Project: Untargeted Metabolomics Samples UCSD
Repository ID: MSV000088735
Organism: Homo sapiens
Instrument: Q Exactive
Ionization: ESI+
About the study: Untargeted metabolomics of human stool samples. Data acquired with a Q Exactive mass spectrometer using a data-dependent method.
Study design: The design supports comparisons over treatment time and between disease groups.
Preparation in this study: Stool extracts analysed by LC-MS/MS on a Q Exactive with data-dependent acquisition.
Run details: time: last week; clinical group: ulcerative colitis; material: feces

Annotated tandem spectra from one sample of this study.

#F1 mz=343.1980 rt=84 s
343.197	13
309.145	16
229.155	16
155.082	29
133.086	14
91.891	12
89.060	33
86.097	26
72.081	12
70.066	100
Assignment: C15H27N4O5+; most likely C15H26N4O5 as [M+H]+. No structure assigned. Class: Polypeptides. Estimated probability 0.94.
Fragment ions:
- 343.197 C15H27N4O5+ precursor
- 229.155 C11H21N2O3+
- 155.082 C7H11N2O2+
- 133.086 C6H13O3+
- 89.060 C4H9O2+
- 86.097 C5H12N+
- 72.081 C4H10N+
- 70.066 C4H8N+

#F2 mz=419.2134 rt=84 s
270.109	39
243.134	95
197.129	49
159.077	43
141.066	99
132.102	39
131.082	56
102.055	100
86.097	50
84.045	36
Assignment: C17H31N4O8+; most likely C17H30N4O8 as [M+H]+. No structure assigned. Estimated probability 0.95.
Fragment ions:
- 270.109 C11H16N3O5+
- 243.134 C11H19N2O4+
- 197.129 C10H17N2O2+
- 159.077 C6H11N2O3+
- 141.066 C6H9N2O2+
- 132.102 C6H14NO2+
- 131.082 C5H11N2O2+
- 102.055 C4H8NO2+
- 86.097 C5H12N+
- 84.045 C4H6NO+

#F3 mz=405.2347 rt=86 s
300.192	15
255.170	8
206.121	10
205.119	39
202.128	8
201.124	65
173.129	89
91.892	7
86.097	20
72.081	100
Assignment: C17H33N4O7+; most likely C17H32N4O7 as [M+H]+. No structure assigned. Class: Polypeptides. Estimated probability 0.93.
Structure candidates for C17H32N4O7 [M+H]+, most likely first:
- CC(C)CC(NC(=O)C(N)CO)C(=O)NC(C(=O)NC(CO)C(=O)O)C(C)C (in silico): 11%
- none of these: 89%
Fragment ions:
- 300.192 C14H26N3O4+
- 255.170 C13H23N2O3+
- 205.119 C8H17N2O4+
- 201.124 C9H17N2O3+
- 173.129 C8H17N2O2+
- 86.097 C5H12N+
- 72.081 C4H10N+

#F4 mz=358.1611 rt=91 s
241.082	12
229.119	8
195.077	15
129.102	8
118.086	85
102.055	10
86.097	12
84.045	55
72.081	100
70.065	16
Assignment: Ion formula C15H24N3O7+; adduct and structure open. Estimated probability 1.00.
Fragment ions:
- 241.082 C10H13N2O5+
- 229.119 C10H17N2O4+
- 195.077 C9H11N2O3+
- 129.102 C6H13N2O+
- 118.086 C5H12NO2+
- 102.055 C4H8NO2+
- 86.097 C5H12N+
- 84.045 C4H6NO+
- 72.081 C4H10N+
- 70.065 C4H8N+

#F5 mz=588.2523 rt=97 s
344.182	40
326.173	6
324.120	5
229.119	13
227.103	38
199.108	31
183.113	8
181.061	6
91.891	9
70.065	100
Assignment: C24H38N5O12+; most likely C24H37N5O12 as [M+H]+. No structure assigned. Class: Polypeptides. Estimated probability 0.98.
Structure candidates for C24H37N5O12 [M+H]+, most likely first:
- CC(C)C(NC(=O)C(CCC(=O)O)NC(=O)C1CCCN1C(=O)C(CC(=O)O)NC(=O)C(N)CCC(=O)O)C(=O)O (in silico): 17%
- none of these: 83%
Fragment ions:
- 344.182 C15H26N3O6+
- 324.120 C14H18N3O6+
- 229.119 C10H17N2O4+
- 227.103 C10H15N2O4+
- 199.108 C9H15N2O3+
- 183.113 C9H15N2O2+
- 181.061 C8H9N2O3+
- 70.065 C4H8N+

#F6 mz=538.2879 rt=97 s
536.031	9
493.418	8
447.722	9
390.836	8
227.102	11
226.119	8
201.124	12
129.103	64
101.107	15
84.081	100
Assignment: C25H40N5O8+; most likely C25H39N5O8 as [M+H]+. No structure assigned. Class: Polypeptides. Estimated probability 0.92.
Structure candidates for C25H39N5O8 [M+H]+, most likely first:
- CC(C)CC(NC(=O)C(CC(=O)O)NC(=O)C(N)CCCCN)C(=O)NC(Cc1ccc(O)cc1)C(=O)O (in silico): 17%
- CCC(C)C(NC(=O)C(CC(=O)O)NC(=O)C(N)CCCCN)C(=O)NC(Cc1ccc(O)cc1)C(=O)O (in silico): 4%
- none of these: 79%
Fragment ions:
- 227.102 C10H15N2O4+
- 226.119 C10H16N3O3+
- 201.124 C9H17N2O3+
- 129.103 C6H13N2O+
- 101.107 C5H13N2+
- 84.081 C5H10N+

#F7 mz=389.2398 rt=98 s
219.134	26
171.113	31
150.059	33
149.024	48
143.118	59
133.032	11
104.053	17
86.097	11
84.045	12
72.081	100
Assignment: C17H33N4O6+; most likely C17H32N4O6 as [M+H]+. No structure assigned. Estimated probability 0.99.
Fragment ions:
- 219.134 C9H19N2O4+
- 171.113 C8H15N2O2+
- 149.024 C8H5O3+
- 143.118 C7H15N2O+
- 86.097 C5H12N+
- 84.045 C4H6NO+
- 72.081 C4H10N+

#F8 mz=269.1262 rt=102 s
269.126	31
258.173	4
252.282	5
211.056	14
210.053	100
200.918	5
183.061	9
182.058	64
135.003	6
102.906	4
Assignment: Ion formula C14H18N2NaO2+; adduct and structure open. This ion alone may not settle the call. Estimated probability 0.98.
Fragment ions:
- 269.126 C14H18N2NaO2+ precursor
- 210.053 C11H9NNaO2+ (loss of C3H9N)
- 182.058 C10H9NNaO+ (loss of C4H9NO)

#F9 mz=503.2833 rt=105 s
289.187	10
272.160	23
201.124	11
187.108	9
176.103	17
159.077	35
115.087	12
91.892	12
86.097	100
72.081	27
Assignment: C21H39N6O8+; most likely C21H38N6O8 as [M+H]+. No structure assigned. Class: Polypeptides. Estimated probability 0.97.
Fragment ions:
- 289.187 C12H25N4O4+
- 272.160 C12H22N3O4+
- 201.124 C9H17N2O3+
- 187.108 C8H15N2O3+
- 176.103 C6H14N3O3+
- 159.077 C6H11N2O3+
- 115.087 C5H11N2O+
- 86.097 C5H12N+
- 72.081 C4H10N+

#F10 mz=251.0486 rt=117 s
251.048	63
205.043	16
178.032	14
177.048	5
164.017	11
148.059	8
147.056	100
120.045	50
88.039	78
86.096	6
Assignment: C11H11N2O3S+; most likely C11H10N2O3S as [M+H]+. No structure assigned. Estimated probability 0.97.
Structure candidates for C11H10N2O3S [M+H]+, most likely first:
- O=C(O)C1CSC2(N1)C(=O)Nc1ccccc12: 26%
- O=C(O)C1CSC2Nc3ccccc3C(=O)N21 (in silico): 9%
- none of these: 65%
Fragment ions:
- 251.048 C11H11N2O3S+ precursor
- 205.043 C10H9N2OS+ (loss of CH2O2)
- 178.032 C9H8NOS+ (loss of C2H3NO2)
- 177.048 C9H9N2S+ (loss of C2H2O3)
- 164.017 C8H6NOS+ (loss of C3H5NO2)
- 147.056 C8H7N2O+
- 120.045 C7H6NO+
- 88.039 C3H6NO2+

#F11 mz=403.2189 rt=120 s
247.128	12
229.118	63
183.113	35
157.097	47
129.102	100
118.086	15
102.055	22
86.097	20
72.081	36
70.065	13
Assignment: C17H31N4O7+; most likely C17H30N4O7 as [M+H]+. No structure assigned. Class: Polypeptides. Estimated probability 0.99.
Structure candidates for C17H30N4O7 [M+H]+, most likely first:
- CC(C)C(NC(=O)C(CCC(=O)O)NC(=O)C(NC(=O)CN)C(C)C)C(=O)O (in silico): 17%
- none of these: 83%
Fragment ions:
- 247.128 C10H19N2O5+
- 229.118 C10H17N2O4+
- 183.113 C9H15N2O2+
- 157.097 C7H13N2O2+
- 129.102 C6H13N2O+
- 118.086 C5H12NO2+
- 102.055 C4H8NO2+
- 86.097 C5H12N+
- 72.081 C4H10N+
- 70.065 C4H8N+

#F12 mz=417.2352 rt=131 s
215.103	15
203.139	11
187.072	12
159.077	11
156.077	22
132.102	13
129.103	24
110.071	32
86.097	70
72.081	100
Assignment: C18H33N4O7+; most likely C18H32N4O7 as [M+H]+. No structure assigned. Estimated probability 0.96.
Fragment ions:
- 215.103 C9H15N2O4+
- 203.139 C9H19N2O3+
- 187.072 C7H11N2O4+
- 159.077 C6H11N2O3+
- 156.077 C6H10N3O2+
- 132.102 C6H14NO2+
- 129.103 C6H13N2O+
- 110.071 C5H8N3+
- 86.097 C5H12N+
- 72.081 C4H10N+

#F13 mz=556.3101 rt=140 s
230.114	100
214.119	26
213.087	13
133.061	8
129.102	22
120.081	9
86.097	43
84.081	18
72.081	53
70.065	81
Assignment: C24H42N7O8+; most likely C24H41N7O8 as [M+H]+. No structure assigned. Class: Polypeptides. Estimated probability 0.97.
Fragment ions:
- 230.114 C9H16N3O4+
- 214.119 C9H16N3O3+
- 213.087 C9H13N2O4+
- 133.061 C4H9N2O3+
- 129.102 C6H13N2O+
- 120.081 C8H10N+
- 86.097 C5H12N+
- 84.081 C5H10N+
- 72.081 C4H10N+
- 70.065 C4H8N+

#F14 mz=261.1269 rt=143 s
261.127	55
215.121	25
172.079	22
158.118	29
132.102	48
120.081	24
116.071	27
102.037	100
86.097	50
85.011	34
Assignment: C11H21N2O3S+; most likely C11H20N2O3S as [M+H]+. No structure assigned. Class: Carboxylic acids and derivatives. Estimated probability 0.96.
Fragment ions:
- 261.127 C11H21N2O3S+ precursor
- 215.121 C10H19N2OS+ (loss of CH2O2)
- 172.079 C8H14NOS+ (loss of C3H7NO2)
- 158.118 C8H16NO2+
- 132.102 C6H14NO2+
- 120.081 C8H10N+
- 116.071 C5H10NO2+
- 102.037 C4H8NS+
- 86.097 C5H12N+
- 85.011 C4H5S+

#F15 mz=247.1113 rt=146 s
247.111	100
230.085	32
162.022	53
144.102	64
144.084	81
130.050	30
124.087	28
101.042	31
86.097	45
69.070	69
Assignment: C10H19N2O3S+; most likely C10H18N2O3S as [M+H]+. No structure assigned. Class: Carboxylic acids and derivatives. Estimated probability 0.96.
Structure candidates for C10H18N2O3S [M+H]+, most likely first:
- CC(C)CC1NC(C(=O)NCC(=O)O)CS1: 41%
- CCCCC1NC(C(=O)NCC(=O)O)CS1 (in silico): 3%
- none of these: 56%
Fragment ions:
- 247.111 C10H19N2O3S+ precursor
- 230.085 C10H16NO3S+ (loss of NH3)
- 162.022 C5H8NO3S+ (loss of C5H11N)
- 144.102 C7H14NO2+
- 144.084 C7H14NS+
- 130.050 C5H8NO3+
- 101.042 C5H9S+
- 86.097 C5H12N+
- 69.070 C5H9+

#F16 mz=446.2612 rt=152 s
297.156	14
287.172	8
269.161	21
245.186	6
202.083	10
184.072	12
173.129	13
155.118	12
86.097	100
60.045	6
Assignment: C19H36N5O7+; most likely C19H35N5O7 as [M+H]+. No structure assigned. Class: Polypeptides. Estimated probability 0.91.
Fragment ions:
- 297.156 C13H21N4O4+
- 287.172 C12H23N4O4+
- 245.186 C12H25N2O3+
- 202.083 C7H12N3O4+
- 184.072 C7H10N3O3+
- 173.129 C8H17N2O2+
- 155.118 C8H15N2O+
- 86.097 C5H12N+
- 60.045 C2H6NO+

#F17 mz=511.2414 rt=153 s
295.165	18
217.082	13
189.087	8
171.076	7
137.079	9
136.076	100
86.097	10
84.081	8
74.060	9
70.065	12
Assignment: C23H35N4O9+; most likely C23H34N4O9 as [M+H]+. No structure assigned. Class: Polypeptides. Estimated probability 0.94.
Structure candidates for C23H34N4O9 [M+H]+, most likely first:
- CC(C)CC(NC(=O)C(Cc1ccc(O)cc1)NC(=O)C(CC(=O)O)NC(=O)C(N)C(C)O)C(=O)O (in silico): 6%
- CCC(C)C(NC(=O)C(Cc1ccc(O)cc1)NC(=O)C(CC(=O)O)NC(=O)C(N)C(C)O)C(=O)O (in silico): 6%
- none of these: 88%
Fragment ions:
- 295.165 C15H23N2O4+
- 217.082 C8H13N2O5+
- 189.087 C7H13N2O4+
- 171.076 C7H11N2O3+
- 136.076 C8H10NO+
- 86.097 C5H12N+
- 84.081 C5H10N+
- 74.060 C3H8NO+
- 70.065 C4H8N+

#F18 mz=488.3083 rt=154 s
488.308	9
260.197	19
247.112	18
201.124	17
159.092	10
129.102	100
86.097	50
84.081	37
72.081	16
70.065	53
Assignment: C22H42N5O7+; most likely C22H41N5O7 as [M+H]+. No structure assigned. Estimated probability 0.96.
Fragment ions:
- 488.308 C22H42N5O7+ precursor
- 260.197 C12H26N3O3+
- 247.112 C18H15O+
- 201.124 C9H17N2O3+
- 159.092 C10H11N2+
- 129.102 C6H13N2O+
- 86.097 C5H12N+
- 84.081 C5H10N+
- 72.081 C4H10N+
- 70.065 C4H8N+

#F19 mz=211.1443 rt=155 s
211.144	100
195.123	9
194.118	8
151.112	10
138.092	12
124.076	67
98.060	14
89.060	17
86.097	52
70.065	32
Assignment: Ion formula C11H19N2O2+; adduct and structure open. Class: Carboxylic acids and derivatives. Estimated probability 1.00.
Fragment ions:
- 211.144 C11H19N2O2+ precursor
- 194.118 C11H16NO2+ (loss of NH3)
- 151.112 C10H15O+ (loss of CH4N2O)
- 138.092 C8H12NO+ (loss of C3H7NO)
- 124.076 C7H10NO+ (loss of C4H9NO)
- 98.060 C5H8NO+
- 86.097 C5H12N+
- 70.065 C4H8N+

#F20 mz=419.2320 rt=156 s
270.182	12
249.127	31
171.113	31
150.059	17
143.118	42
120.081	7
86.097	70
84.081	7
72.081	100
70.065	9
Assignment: C18H35N4O5S+; most likely C18H34N4O5S as [M+H]+. No structure assigned. Estimated probability 0.95.
Structure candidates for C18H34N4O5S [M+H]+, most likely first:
- CCC(C)C(NC(=O)CN)C(=O)NC(C(=O)NC(CCSC)C(=O)O)C(C)C (in silico): 19%
- none of these: 81%
Fragment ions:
- 270.182 C13H24N3O3+
- 249.127 C10H21N2O3S+
- 171.113 C8H15N2O2+
- 150.059 C5H12NO2S+
- 143.118 C7H15N2O+
- 120.081 C8H10N+
- 86.097 C5H12N+
- 84.081 C5H10N+
- 72.081 C4H10N+
- 70.065 C4H8N+

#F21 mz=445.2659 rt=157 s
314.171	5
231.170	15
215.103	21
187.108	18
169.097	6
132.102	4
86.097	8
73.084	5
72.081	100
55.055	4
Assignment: C20H37N4O7+; most likely C20H36N4O7 as [M+H]+. No structure assigned. Estimated probability 1.00.
Fragment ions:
- 314.171 C14H24N3O5+
- 231.170 C11H23N2O3+
- 215.103 C9H15N2O4+
- 187.108 C8H15N2O3+
- 169.097 C8H13N2O2+
- 86.097 C5H12N+
- 72.081 C4H10N+

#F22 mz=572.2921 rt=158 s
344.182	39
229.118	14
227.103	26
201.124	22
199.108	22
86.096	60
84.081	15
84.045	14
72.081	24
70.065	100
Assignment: C25H42N5O10+; most likely C25H41N5O10 as [M+H]+. No structure assigned. Class: Polypeptides. Estimated probability 0.97.
Fragment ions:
- 344.182 C15H26N3O6+
- 229.118 C10H17N2O4+
- 227.103 C10H15N2O4+
- 201.124 C9H17N2O3+
- 199.108 C9H15N2O3+
- 86.096 C5H12N+
- 84.081 C5H10N+
- 84.045 C4H6NO+
- 72.081 C4H10N+
- 70.065 C4H8N+

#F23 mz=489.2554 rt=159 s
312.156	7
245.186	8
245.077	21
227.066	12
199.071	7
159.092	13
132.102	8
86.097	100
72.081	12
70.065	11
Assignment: C21H37N4O9+; most likely C21H36N4O9 as [M+H]+. No structure assigned. Estimated probability 0.95.
Fragment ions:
- 312.156 C14H22N3O5+
- 245.186 C12H25N2O3+
- 245.077 C9H13N2O6+
- 227.066 C9H11N2O5+
- 199.071 C8H11N2O4+
- 159.092 C10H11N2+
- 132.102 C6H14NO2+
- 86.097 C5H12N+
- 72.081 C4H10N+
- 70.065 C4H8N+

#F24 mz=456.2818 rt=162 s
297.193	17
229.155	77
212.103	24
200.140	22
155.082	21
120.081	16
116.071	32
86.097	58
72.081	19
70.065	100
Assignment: C21H38N5O6+; most likely C21H37N5O6 as [M+H]+. No structure assigned. Class: Polypeptides. Estimated probability 0.96.
Fragment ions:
- 297.193 C14H25N4O3+
- 229.155 C11H21N2O3+
- 212.103 C9H14N3O3+
- 200.140 C9H18N3O2+
- 155.082 C7H11N2O2+
- 120.081 C8H10N+
- 116.071 C5H10NO2+
- 86.097 C5H12N+
- 72.081 C4H10N+
- 70.065 C4H8N+

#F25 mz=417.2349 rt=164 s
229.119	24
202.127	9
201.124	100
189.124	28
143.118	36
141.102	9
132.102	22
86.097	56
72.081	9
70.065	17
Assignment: C18H33N4O7+; most likely C18H32N4O7 as [M+H]+. No structure assigned. Class: Polypeptides. Estimated probability 0.96.
Fragment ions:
- 229.119 C10H17N2O4+
- 201.124 C9H17N2O3+
- 189.124 C8H17N2O3+
- 143.118 C7H15N2O+
- 141.102 C7H13N2O+
- 132.102 C6H14NO2+
- 86.097 C5H12N+
- 72.081 C4H10N+
- 70.065 C4H8N+

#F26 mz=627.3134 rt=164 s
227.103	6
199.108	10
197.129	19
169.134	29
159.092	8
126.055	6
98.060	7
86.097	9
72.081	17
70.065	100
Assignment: C31H43N6O8+; most likely C31H42N6O8 as [M+H]+. No structure assigned. Class: Polypeptides. Estimated probability 0.95.
Structure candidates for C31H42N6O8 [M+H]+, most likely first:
- CC(C)C(N)C(=O)N1CCCC1C(=O)N1CCCC1C(=O)NC(CCC(=O)O)C(=O)NC(Cc1c[nH]c2ccccc12)C(=O)O (in silico): 21%
- none of these: 79%
Fragment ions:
- 227.103 C10H15N2O4+
- 199.108 C9H15N2O3+
- 197.129 C10H17N2O2+
- 169.134 C9H17N2O+
- 159.092 C10H11N2+
- 126.055 C6H8NO2+
- 98.060 C5H8NO+
- 86.097 C5H12N+
- 72.081 C4H10N+
- 70.065 C4H8N+

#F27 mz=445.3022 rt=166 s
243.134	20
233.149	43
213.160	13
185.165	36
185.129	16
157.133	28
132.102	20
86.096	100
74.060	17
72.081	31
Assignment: C21H41N4O6+; most likely C21H40N4O6 as [M+H]+. No structure assigned. Estimated probability 0.94.
Fragment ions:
- 243.134 C11H19N2O4+
- 233.149 C10H21N2O4+
- 213.160 C11H21N2O2+
- 185.165 C10H21N2O+
- 185.129 C9H17N2O2+
- 157.133 C8H17N2O+
- 132.102 C6H14NO2+
- 86.096 C5H12N+
- 74.060 C3H8NO+
- 72.081 C4H10N+

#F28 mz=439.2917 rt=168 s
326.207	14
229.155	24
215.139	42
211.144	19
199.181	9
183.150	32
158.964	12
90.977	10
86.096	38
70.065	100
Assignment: C22H39N4O5+; most likely C22H38N4O5 as [M+H]+. No structure assigned. Class: Polypeptides. Estimated probability 0.94.
Structure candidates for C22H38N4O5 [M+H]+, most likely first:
- CC(C)CC(N)C(=O)N1CCCC1C(=O)N1CCCC1C(=O)NC(CC(C)C)C(=O)O: 4%
- CCC(C)C(NC(=O)C1CCCN1C(=O)C1CCCN1C(=O)C(N)CC(C)C)C(=O)O (in silico): 4%
- CCC(C)C(N)C(=O)N1CCCC1C(=O)N1CCCC1C(=O)NC(C(=O)O)C(C)CC (in silico): 3%
- CCC(C)C(N)C(=O)N1CCCC1C(=O)N1CCCC1C(=O)NC(CC(C)C)C(=O)O (in silico): 3%
- none of these: 86%
Fragment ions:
- 326.207 C16H28N3O4+
- 229.155 C11H21N2O3+
- 215.139 C10H19N2O3+
- 211.144 C11H19N2O2+
- 199.181 C11H23N2O+
- 183.150 C10H19N2O+
- 86.096 C5H12N+
- 70.065 C4H8N+

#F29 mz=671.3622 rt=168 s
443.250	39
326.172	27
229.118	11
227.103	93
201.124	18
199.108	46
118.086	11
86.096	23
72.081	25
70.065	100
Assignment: C30H51N6O11+; most likely C30H50N6O11 as [M+H]+. No structure assigned. Class: Polypeptides. Estimated probability 0.92.
Fragment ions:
- 326.172 C15H24N3O5+
- 229.118 C10H17N2O4+
- 227.103 C10H15N2O4+
- 201.124 C9H17N2O3+
- 199.108 C9H15N2O3+
- 118.086 C5H12NO2+
- 86.096 C5H12N+
- 72.081 C4H10N+
- 70.065 C4H8N+

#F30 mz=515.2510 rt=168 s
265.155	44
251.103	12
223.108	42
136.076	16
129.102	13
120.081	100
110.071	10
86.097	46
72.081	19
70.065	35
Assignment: C26H35N4O7+; most likely C26H34N4O7 as [M+H]+. No structure assigned. Class: Polypeptides. Estimated probability 0.96.
Structure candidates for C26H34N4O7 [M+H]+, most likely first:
- CC(C)C(NC(=O)C(Cc1ccccc1)NC(=O)C(CO)NC(=O)C(N)Cc1ccc(O)cc1)C(=O)O (in silico): 7%
- CC(C)C(NC(=O)C(Cc1ccccc1)NC(=O)C(Cc1ccc(O)cc1)NC(=O)C(N)CO)C(=O)O (in silico): 5%
- none of these: 88%
Fragment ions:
- 265.155 C14H21N2O3+
- 251.103 C12H15N2O4+
- 223.108 C11H15N2O3+
- 136.076 C8H10NO+
- 129.102 C6H13N2O+
- 120.081 C8H10N+
- 110.071 C5H8N3+
- 86.097 C5H12N+
- 72.081 C4H10N+
- 70.065 C4H8N+
